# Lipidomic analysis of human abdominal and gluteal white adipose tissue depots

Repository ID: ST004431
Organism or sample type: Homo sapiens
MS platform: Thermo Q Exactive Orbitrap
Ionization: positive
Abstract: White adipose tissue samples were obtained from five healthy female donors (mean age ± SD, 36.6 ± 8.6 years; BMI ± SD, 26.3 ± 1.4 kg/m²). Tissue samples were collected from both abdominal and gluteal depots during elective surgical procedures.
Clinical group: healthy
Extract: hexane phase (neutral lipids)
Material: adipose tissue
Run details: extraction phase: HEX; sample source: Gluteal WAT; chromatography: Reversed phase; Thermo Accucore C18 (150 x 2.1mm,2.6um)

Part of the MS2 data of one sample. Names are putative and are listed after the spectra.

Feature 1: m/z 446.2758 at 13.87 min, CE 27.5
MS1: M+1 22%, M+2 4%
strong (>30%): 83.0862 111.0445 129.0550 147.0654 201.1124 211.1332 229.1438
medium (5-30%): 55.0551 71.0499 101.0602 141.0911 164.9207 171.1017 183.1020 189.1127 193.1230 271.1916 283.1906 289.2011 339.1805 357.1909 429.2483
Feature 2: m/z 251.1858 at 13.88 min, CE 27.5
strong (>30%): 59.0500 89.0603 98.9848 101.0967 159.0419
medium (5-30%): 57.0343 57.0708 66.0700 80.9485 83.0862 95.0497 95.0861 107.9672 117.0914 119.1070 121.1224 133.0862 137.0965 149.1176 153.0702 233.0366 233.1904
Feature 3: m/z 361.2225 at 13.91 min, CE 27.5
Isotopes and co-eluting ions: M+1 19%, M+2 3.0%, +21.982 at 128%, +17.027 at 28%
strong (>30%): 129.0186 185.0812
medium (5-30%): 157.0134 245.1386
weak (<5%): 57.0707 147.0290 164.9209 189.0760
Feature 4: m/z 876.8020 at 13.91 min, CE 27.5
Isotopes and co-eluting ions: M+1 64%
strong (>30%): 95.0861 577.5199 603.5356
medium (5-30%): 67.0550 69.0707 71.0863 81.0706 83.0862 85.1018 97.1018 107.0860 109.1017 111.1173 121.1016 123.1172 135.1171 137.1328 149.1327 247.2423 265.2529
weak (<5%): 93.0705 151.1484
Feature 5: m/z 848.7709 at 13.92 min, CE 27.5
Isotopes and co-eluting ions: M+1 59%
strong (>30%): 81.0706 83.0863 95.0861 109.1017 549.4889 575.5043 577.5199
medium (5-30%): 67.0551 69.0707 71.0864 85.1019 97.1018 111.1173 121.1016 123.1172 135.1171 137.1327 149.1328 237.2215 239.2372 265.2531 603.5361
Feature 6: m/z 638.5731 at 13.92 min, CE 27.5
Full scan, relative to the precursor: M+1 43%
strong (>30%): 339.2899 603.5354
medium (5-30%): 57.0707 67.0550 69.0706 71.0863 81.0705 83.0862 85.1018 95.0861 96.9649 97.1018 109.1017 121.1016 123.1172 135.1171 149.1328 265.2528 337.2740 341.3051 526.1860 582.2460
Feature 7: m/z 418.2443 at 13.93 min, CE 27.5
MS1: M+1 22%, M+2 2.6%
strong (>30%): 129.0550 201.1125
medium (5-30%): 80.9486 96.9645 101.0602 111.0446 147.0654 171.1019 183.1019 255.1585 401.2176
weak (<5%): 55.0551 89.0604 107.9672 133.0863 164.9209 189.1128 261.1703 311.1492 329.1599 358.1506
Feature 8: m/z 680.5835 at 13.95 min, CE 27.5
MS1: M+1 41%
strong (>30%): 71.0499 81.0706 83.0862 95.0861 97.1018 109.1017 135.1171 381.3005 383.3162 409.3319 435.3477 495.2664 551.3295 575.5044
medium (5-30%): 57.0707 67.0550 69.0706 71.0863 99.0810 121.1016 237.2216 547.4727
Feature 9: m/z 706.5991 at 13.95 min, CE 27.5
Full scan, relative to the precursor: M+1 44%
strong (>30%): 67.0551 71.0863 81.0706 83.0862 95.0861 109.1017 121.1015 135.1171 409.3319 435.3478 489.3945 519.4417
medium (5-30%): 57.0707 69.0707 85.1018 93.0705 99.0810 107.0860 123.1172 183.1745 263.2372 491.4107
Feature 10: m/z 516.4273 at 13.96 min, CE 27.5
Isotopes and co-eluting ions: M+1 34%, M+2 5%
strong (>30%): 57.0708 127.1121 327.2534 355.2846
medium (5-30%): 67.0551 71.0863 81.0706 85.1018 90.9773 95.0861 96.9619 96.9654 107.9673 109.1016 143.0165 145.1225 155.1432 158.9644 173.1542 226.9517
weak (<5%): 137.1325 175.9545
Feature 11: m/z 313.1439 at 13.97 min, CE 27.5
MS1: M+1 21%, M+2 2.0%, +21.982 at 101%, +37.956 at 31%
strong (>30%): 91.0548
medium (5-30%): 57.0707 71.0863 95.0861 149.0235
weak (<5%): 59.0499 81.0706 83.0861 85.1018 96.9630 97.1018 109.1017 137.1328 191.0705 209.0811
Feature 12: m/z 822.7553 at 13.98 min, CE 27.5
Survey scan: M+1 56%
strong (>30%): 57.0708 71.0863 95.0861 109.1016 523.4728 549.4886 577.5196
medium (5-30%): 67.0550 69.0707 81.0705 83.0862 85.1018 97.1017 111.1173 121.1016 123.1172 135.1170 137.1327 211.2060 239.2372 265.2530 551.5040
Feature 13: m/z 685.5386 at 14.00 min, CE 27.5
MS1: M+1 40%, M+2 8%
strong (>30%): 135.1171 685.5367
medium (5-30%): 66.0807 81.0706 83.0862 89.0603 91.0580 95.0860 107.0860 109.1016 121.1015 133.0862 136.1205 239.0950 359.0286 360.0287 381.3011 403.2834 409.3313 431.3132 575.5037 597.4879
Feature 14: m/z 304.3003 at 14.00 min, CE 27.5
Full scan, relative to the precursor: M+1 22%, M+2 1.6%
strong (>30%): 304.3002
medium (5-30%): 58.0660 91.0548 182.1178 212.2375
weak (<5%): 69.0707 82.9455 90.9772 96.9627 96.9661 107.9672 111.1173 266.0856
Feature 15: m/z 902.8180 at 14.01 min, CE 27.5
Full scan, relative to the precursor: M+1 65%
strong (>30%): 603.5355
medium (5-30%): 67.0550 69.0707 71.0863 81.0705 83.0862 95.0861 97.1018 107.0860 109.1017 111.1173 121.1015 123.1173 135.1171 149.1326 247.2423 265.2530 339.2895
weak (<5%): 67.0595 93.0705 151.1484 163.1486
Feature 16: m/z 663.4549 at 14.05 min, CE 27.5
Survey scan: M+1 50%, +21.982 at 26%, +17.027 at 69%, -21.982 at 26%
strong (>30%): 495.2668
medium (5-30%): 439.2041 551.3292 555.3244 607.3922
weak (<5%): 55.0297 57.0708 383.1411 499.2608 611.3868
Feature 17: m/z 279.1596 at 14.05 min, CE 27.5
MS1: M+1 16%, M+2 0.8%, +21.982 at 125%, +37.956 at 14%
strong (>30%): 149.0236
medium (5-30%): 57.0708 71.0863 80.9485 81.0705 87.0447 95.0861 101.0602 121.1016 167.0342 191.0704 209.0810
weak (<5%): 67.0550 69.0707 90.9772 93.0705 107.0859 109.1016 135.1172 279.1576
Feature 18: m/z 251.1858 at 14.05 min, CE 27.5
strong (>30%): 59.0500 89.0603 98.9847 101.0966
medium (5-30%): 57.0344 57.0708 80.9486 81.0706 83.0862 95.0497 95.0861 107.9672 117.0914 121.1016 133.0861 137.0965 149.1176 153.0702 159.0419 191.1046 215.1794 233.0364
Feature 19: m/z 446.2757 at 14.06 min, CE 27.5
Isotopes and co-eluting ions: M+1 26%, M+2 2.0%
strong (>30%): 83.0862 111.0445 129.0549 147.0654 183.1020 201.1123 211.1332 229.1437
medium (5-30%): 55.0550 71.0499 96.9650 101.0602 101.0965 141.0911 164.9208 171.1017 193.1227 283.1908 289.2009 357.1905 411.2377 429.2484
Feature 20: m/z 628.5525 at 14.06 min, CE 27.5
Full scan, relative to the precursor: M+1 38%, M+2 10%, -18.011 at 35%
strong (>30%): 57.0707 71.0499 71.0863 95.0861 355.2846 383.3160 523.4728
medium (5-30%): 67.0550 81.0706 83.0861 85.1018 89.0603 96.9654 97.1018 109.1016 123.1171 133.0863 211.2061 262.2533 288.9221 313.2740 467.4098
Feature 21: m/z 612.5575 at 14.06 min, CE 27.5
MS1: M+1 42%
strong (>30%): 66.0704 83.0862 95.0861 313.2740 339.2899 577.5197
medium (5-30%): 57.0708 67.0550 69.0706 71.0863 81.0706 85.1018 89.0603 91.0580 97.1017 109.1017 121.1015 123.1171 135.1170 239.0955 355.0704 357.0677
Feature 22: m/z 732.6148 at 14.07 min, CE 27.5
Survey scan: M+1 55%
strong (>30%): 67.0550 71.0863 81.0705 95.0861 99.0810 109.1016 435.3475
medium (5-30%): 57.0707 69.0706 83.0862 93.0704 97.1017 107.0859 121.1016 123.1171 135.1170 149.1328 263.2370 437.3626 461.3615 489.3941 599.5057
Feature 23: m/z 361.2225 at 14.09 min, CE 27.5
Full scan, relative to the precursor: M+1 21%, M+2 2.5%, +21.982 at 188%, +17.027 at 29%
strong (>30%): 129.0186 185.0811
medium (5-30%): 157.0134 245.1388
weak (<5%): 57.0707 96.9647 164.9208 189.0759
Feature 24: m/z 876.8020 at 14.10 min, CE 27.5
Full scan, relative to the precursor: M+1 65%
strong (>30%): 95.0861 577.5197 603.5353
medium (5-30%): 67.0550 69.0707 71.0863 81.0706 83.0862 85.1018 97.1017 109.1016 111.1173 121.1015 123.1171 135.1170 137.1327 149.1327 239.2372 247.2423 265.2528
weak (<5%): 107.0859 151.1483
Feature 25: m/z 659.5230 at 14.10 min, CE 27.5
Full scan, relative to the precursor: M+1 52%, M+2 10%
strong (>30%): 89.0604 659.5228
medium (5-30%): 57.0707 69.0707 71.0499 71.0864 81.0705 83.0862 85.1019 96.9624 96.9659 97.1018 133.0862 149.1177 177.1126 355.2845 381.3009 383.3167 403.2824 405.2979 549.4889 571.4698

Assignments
1 (446.2758): Ion C22H40NO8+, likely [M+NH4]+ of C22H36O8; structure open.
Structure candidates for C22H36O8 [M+NH4]+, most likely first: O=C1CCCCC(=O)OCCCCOC(=O)CCCCC(=O)OCCCCCCO1 (in silico), p=9%; CC1(C)COC(=O)CCCCC(=O)OCC(C)(C)COC(=O)CCCCC(=O)OC1, p=4%; O=C1CCCCCCC(=O)OCCCCOC(=O)CCCCC(=O)OCCCCO1 (in silico), p=3%; not listed, p=84%
Peaks: 271.1916: C15H27O4+ (C7H13NO4 lost); 229.1438: C12H21O4+; 211.1332: C12H19O3+; 201.1124: C10H17O4+; 193.1230: C12H17O2+; 189.1127: C9H17O4+; 183.1020: C10H15O3+; 171.1017: C9H15O3+; 147.0654: C6H11O4+; 141.0911: C8H13O2+; 129.0550: C6H9O3+; 111.0445: C6H7O2+; 101.0602: C5H9O2+; 83.0862: C6H11+; 71.0499: C4H7O+; 55.0551: C4H7+
2 (251.1858): Ion C12H27O5+, likely [M+H]+ of C12H26O5; structure open. Confidence 0.96.
Peaks: 137.0965: C9H13O+ (C3H14O4 lost); 133.0862: C6H13O3+ (C6H14O2 lost); 119.1070: C6H15O2+ (C6H12O3 lost); 117.0914: C6H13O2+ (C6H14O3 lost); 101.0967: C6H13O+ (C6H14O4 lost); 95.0861: C7H11+ (C5H16O5 lost); 95.0497: C6H7O+ (C6H20O4 lost); 89.0603: C4H9O2+ (C8H18O3 lost); 83.0862: C6H11+ (C6H16O5 lost); 59.0500: C3H7O+ (C9H20O4 lost); 57.0708: C4H9+ (C8H18O5 lost); 57.0343: C3H5O+ (C9H22O4 lost)
3 (361.2225): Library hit: Tributyl citrate; C18H32O7; [M+H]+; CCCCOC(=O)CC(O)(CC(=O)OCCCC)C(=O)OCCCC.
Peaks: 185.0812: C9H13O4+ (C9H20O3 lost); 157.0134: C6H5O5+; 129.0186: C5H5O4+; 57.0707: C4H9+ (piece *CCCC)
4 (876.8020): [M+NH4]+ of TG 52:2, C55H102O6 (rule-based lipid annotation).
Peaks: 603.5356: C39H71O4+; 577.5199: C37H69O4+; 265.2529: C18H33O+; 247.2423: C18H31+; 151.1484: C11H19+; 137.1328: C10H17+; 111.1173: C8H15+; 109.1017: C8H13+; 107.0860: C8H11+; 97.1018: C7H13+; 95.0861: C7H11+; 93.0705: C7H9+; 85.1018: C6H13+; 83.0862: C6H11+; 81.0706: C6H9+; 71.0863: C5H11+; 69.0707: C5H9+; 67.0550: C5H7+
5 (848.7709): Level 3: TG 50:2 | C53H98O6 | [M+NH4]+.
Peaks: 603.5361: C39H71O4+; 577.5199: C37H69O4+; 575.5043: C37H67O4+; 549.4889: C35H65O4+; 265.2531: C18H33O+; 239.2372: C16H31O+; 237.2215: C16H29O+; 137.1327: C10H17+; 111.1173: C8H15+; 109.1017: C8H13+; 97.1018: C7H13+; 95.0861: C7H11+; 85.1019: C6H13+; 83.0863: C6H11+; 81.0706: C6H9+; 71.0864: C5H11+; 69.0707: C5H9+; 67.0551: C5H7+
6 (638.5731): Head-group and chain ions give diacylglycerol: DG 18:1_18:1, C39H72O5, [M+NH4]+.
Peaks: 603.5354: C39H71O4+ (H2O + NH3 lost); 339.2899: C21H39O3+; 337.2740: C21H37O3+; 265.2528: C18H33O+; 109.1017: C8H13+; 97.1018: C7H13+; 95.0861: C7H11+; 85.1018: C6H13+; 83.0862: C6H11+; 81.0705: C6H9+; 71.0863: C5H11+; 69.0706: C5H9+; 67.0550: C5H7+; 57.0707: C4H9+
7 (418.2443): Ion formula C20H36NO8+; adduct and structure open.
Peaks: 401.2176: C20H33O8+ (NH3 lost); 329.1599: C16H25O7+ (C4H11NO lost); 201.1125: C10H17O4+; 183.1019: C10H15O3+; 171.1019: C9H15O3+; 147.0654: C6H11O4+; 129.0550: C6H9O3+; 111.0446: C6H7O2+; 101.0602: C5H9O2+; 55.0551: C4H7+
8 (680.5835): [M+NH4]+ of TG 38:2, C41H74O6 (rule-based lipid annotation).
Peaks: 575.5044: C37H67O4+ (C4H11NO2 lost); 547.4727: C35H63O4+ (C6H15NO2 lost); 435.3477: C27H47O4+; 409.3319: C25H45O4+; 383.3162: C23H43O4+; 381.3005: C23H41O4+; 237.2216: C16H29O+; 109.1017: C8H13+; 99.0810: C6H11O+; 97.1018: C7H13+; 95.0861: C7H11+; 83.0862: C6H11+; 81.0706: C6H9+; 71.0863: C5H11+; 71.0499: C4H7O+; 69.0706: C5H9+; 67.0550: C5H7+; 57.0707: C4H9+
9 (706.5991): triacylglycerol; TG 40:3; C43H76O6; [M+NH4]+.
Peaks: 519.4417: C33H59O4+ (C10H21NO2 lost); 491.4107: C31H55O4+; 489.3945: C31H53O4+; 435.3478: C27H47O4+; 409.3319: C25H45O4+; 263.2372: C18H31O+; 183.1745: C12H23O+; 109.1017: C8H13+; 107.0860: C8H11+; 99.0810: C6H11O+; 95.0861: C7H11+; 93.0705: C7H9+; 85.1018: C6H13+; 83.0862: C6H11+; 81.0706: C6H9+; 71.0863: C5H11+; 69.0707: C5H9+; 67.0551: C5H7+; 57.0707: C4H9+
10 (516.4273): Ion C29H58NO6+, likely [M+NH4]+ of C29H54O6; structure open. Confidence 0.98.
Peaks: 355.2846: C21H39O4+ (C8H19NO2 lost); 327.2534: C19H35O4+ (C10H23NO2 lost); 173.1542: C10H21O2+; 155.1432: C10H19O+; 145.1225: C8H17O2+; 137.1325: C10H17+; 127.1121: C8H15O+; 109.1016: C8H13+; 95.0861: C7H11+; 85.1018: C6H13+; 81.0706: C6H9+; 71.0863: C5H11+; 67.0551: C5H7+; 57.0708: C4H9+
11 (313.1439): [M+H]+ of C19H20O4: Benzyl butyl phthalate, CCCCOC(=O)c1ccccc1C(=O)OCc1ccccc1, or an isomer much like it. Confidence 0.91.
Structure candidates for C19H20O4 [M+H]+, most likely first: Benzyl butyl phthalate, CCCCOC(=O)c1ccccc1C(=O)OCc1ccccc1, p=91%; not listed, p=9%
Peaks: 209.0811: C11H13O4+ (C8H8 lost); 191.0705: C11H11O3+ (C8H10O lost); 149.0235: C8H5O3+ (C11H16O lost); 95.0861: C7H11+; 91.0548: C7H7+; 71.0863: C5H11+; 57.0707: C4H9+
12 (822.7553): triacylglycerol; TG 48:1; C51H96O6; [M+NH4]+.
Peaks: 577.5196: C37H69O4+; 551.5040: C35H67O4+; 549.4886: C35H65O4+; 523.4728: C33H63O4+; 265.2530: C18H33O+; 239.2372: C16H31O+; 211.2060: C14H27O+; 137.1327: C10H17+; 111.1173: C8H15+; 109.1016: C8H13+; 97.1017: C7H13+; 95.0861: C7H11+; 85.1018: C6H13+; 83.0862: C6H11+; 81.0705: C6H9+; 71.0863: C5H11+; 69.0707: C5H9+; 67.0550: C5H7+; 57.0708: C4H9+
13 (685.5386): Best ion formula, uncertain: C41H74NaO6+.
Peaks: 685.5367: C41H74NaO6+ precursor; 597.4879: C37H66NaO4+ (C4H8O2 lost); 575.5037: C35H68NaO4+ (C6H6O2 lost); 409.3313: C23H46NaO4+; 403.2834: C23H40NaO4+; 381.3011: C23H41O4+; 109.1016: C8H13+; 107.0860: C8H11+; 95.0860: C7H11+; 83.0862: C6H11+; 81.0706: C6H9+
14 (304.3003): [M]+ of C21H38N: Benzododecinium, CCCCCCCCCCCC[N+](C)(C)Cc1ccccc1, or an isomer much like it. Confidence 0.99.
Structure candidates for C21H38N [M]+, most likely first: Benzododecinium, CCCCCCCCCCCC[N+](C)(C)Cc1ccccc1, p=99%; not listed, p=1%
Peaks: 304.3002: C21H38N+ precursor; 212.2375: C14H30N+ (C7H8 lost); 111.1173: C8H15+ (C13H23N lost); 91.0548: C7H7+; 58.0660: C3H8N+
15 (902.8180): Level 3: TG 54:3 | C57H104O6 | [M+NH4]+.
Peaks: 603.5355: C39H71O4+; 265.2530: C18H33O+; 247.2423: C18H31+; 111.1173: C8H15+; 109.1017: C8H13+; 107.0860: C8H11+; 97.1018: C7H13+; 95.0861: C7H11+; 93.0705: C7H9+; 83.0862: C6H11+; 81.0705: C6H9+; 71.0863: C5H11+; 69.0707: C5H9+; 67.0550: C5H7+
16 (663.4549): Neutral formula C42H63O4P ([M+H]+); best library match Tris(2,4-di-tert-butylphenyl)phosphate, SMILES O=P(Oc1ccc(C(C)(C)C)cc1C(C)(C)C)(Oc1ccc(C(C)(C)C)cc1C(C)(C)C)Oc1ccc(C(C)(C)C)cc1C(C)(C)C. A positional isomer or stereoisomer could give the same spectrum.
Peaks: 607.3922: C38H56O4P+ (C4H8 lost); 551.3292: C34H48O4P+ (C8H16 lost); 495.2668: C30H40O4P+ (C12H24 lost); 439.2041: C26H32O4P+; 383.1411: C22H24O4P+
17 (279.1596): Ion C16H23O4+, likely [M+H]+ of C16H22O4; structure open. Class: Benzene and substituted derivatives.
Structure candidates for C16H22O4 [M+H]+, most likely first: 2-O-pentan-2-yl 1-O-propyl benzene-1,2-dicarboxylate, CCCOC(=O)c1ccccc1C(=O)OC(C)CCC, p=6%; Dibutyl phthalate, CCCCOC(=O)c1ccccc1C(=O)OCCCC, p=4%; Diisobutyl phthalate, CC(C)COC(=O)c1ccccc1C(=O)OCC(C)C, p=3%; not listed, p=87%
Peaks: 279.1576: C16H23O4+ precursor; 209.0810: C11H13O4+ (C5H10 lost); 191.0704: C11H11O3+ (C5H12O lost); 167.0342: C8H7O4+ (C8H16 lost); 149.0236: C8H5O3+ (C8H18O lost); 101.0602: C5H9O2+ (C11H14O2 lost); 95.0861: C7H11+ (C9H12O4 lost); 87.0447: C4H7O2+ (C12H16O2 lost); 81.0705: C6H9+ (C10H14O4 lost); 71.0863: C5H11+; 57.0708: C4H9+
18 (251.1858): Ion C12H27O5+, likely [M+H]+ of C12H26O5; structure open.
Peaks: 137.0965: C9H13O+ (C3H14O4 lost); 133.0861: C6H13O3+ (C6H14O2 lost); 117.0914: C6H13O2+ (C6H14O3 lost); 101.0966: C6H13O+ (C6H14O4 lost); 95.0861: C7H11+ (C5H16O5 lost); 95.0497: C6H7O+ (C6H20O4 lost); 89.0603: C4H9O2+ (C8H18O3 lost); 83.0862: C6H11+ (C6H16O5 lost); 81.0706: C6H9+ (C6H18O5 lost); 59.0500: C3H7O+ (C9H20O4 lost); 57.0708: C4H9+ (C8H18O5 lost); 57.0344: C3H5O+ (C9H22O4 lost)
19 (446.2757): Ion C22H40NO8+, likely [M+NH4]+ of C22H36O8; structure open. Confidence 0.92.
Structure candidates for C22H36O8 [M+NH4]+, most likely first: O=C1CCCCC(=O)OCCCCOC(=O)CCCCC(=O)OCCCCCCO1 (in silico), p=9%; CC1(C)COC(=O)CCCCC(=O)OCC(C)(C)COC(=O)CCCCC(=O)OC1, p=4%; O=C1CCCCCCC(=O)OCCCCOC(=O)CCCCC(=O)OCCCCO1 (in silico), p=3%; not listed, p=84%
Peaks: 283.1908: C16H27O4+ (C6H13NO4 lost); 229.1437: C12H21O4+; 211.1332: C12H19O3+; 201.1123: C10H17O4+; 193.1227: C12H17O2+; 183.1020: C10H15O3+; 171.1017: C9H15O3+; 147.0654: C6H11O4+; 141.0911: C8H13O2+; 129.0549: C6H9O3+; 111.0445: C6H7O2+; 101.0965: C6H13O+; 101.0602: C5H9O2+; 83.0862: C6H11+; 71.0499: C4H7O+; 55.0550: C4H7+
20 (628.5525): Ion formula C37H74NO6+; adduct and structure open. Class: Glycerolipids. Confidence 1.00.
Peaks: 523.4728: C33H63O4+ (C4H11NO2 lost); 383.3160: C23H43O4+; 355.2846: C21H39O4+; 313.2740: C19H37O3+; 262.2533: C18H32N+; 211.2061: C14H27O+; 109.1016: C8H13+; 97.1018: C7H13+; 95.0861: C7H11+; 85.1018: C6H13+; 83.0861: C6H11+; 81.0706: C6H9+; 71.0863: C5H11+; 71.0499: C4H7O+; 67.0550: C5H7+; 57.0707: C4H9+
21 (612.5575): diacylglycerol; DG 16:0_18:1; C37H70O5; [M+NH4]+.
Peaks: 577.5197: C37H69O4+ (H2O + NH3 lost); 339.2899: C21H39O3+; 313.2740: C19H37O3+; 109.1017: C8H13+; 97.1017: C7H13+; 95.0861: C7H11+; 85.1018: C6H13+; 83.0862: C6H11+; 81.0706: C6H9+; 71.0863: C5H11+; 69.0706: C5H9+; 67.0550: C5H7+; 57.0708: C4H9+
22 (732.6148): triacylglycerol; TG 42:4; C45H78O6; [M+NH4]+.
Peaks: 599.5057: C39H67O4+ (C6H15NO2 lost); 435.3475: C27H47O4+; 109.1016: C8H13+; 107.0859: C8H11+; 99.0810: C6H11O+; 97.1017: C7H13+; 95.0861: C7H11+; 93.0704: C7H9+; 83.0862: C6H11+; 81.0705: C6H9+; 71.0863: C5H11+; 69.0706: C5H9+; 67.0550: C5H7+; 57.0707: C4H9+
23 (361.2225): Tributyl citrate, C18H32O7, [M+H]+, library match (level 2). SMILES CCCCOC(=O)CC(O)(CC(=O)OCCCC)C(=O)OCCCC.
Peaks: 185.0811: C9H13O4+ (C9H20O3 lost); 157.0134: C6H5O5+; 129.0186: C5H5O4+; 57.0707: C4H9+ (piece *CCCC)
24 (876.8020): [M+NH4]+ of TG 52:2, C55H102O6 (rule-based lipid annotation).
Peaks: 603.5353: C39H71O4+; 577.5197: C37H69O4+; 265.2528: C18H33O+; 247.2423: C18H31+; 239.2372: C16H31O+; 151.1483: C11H19+; 137.1327: C10H17+; 111.1173: C8H15+; 109.1016: C8H13+; 107.0859: C8H11+; 97.1017: C7H13+; 95.0861: C7H11+; 85.1018: C6H13+; 83.0862: C6H11+; 81.0706: C6H9+; 71.0863: C5H11+; 69.0707: C5H9+; 67.0550: C5H7+
25 (659.5230): Best ion formula, uncertain: C39H72NaO6+.
Peaks: 659.5228: C39H72NaO6+ precursor; 405.2979: C23H42NaO4+; 403.2824: C23H40NaO4+; 383.3167: C23H43O4+; 381.3009: C23H41O4+; 355.2845: C19H40NaO4+; 97.1018: C7H13+; 85.1019: C6H13+; 83.0862: C6H11+; 81.0705: C6H9+; 71.0864: C5H11+; 71.0499: C4H7O+; 69.0707: C5H9+; 57.0707: C4H9+
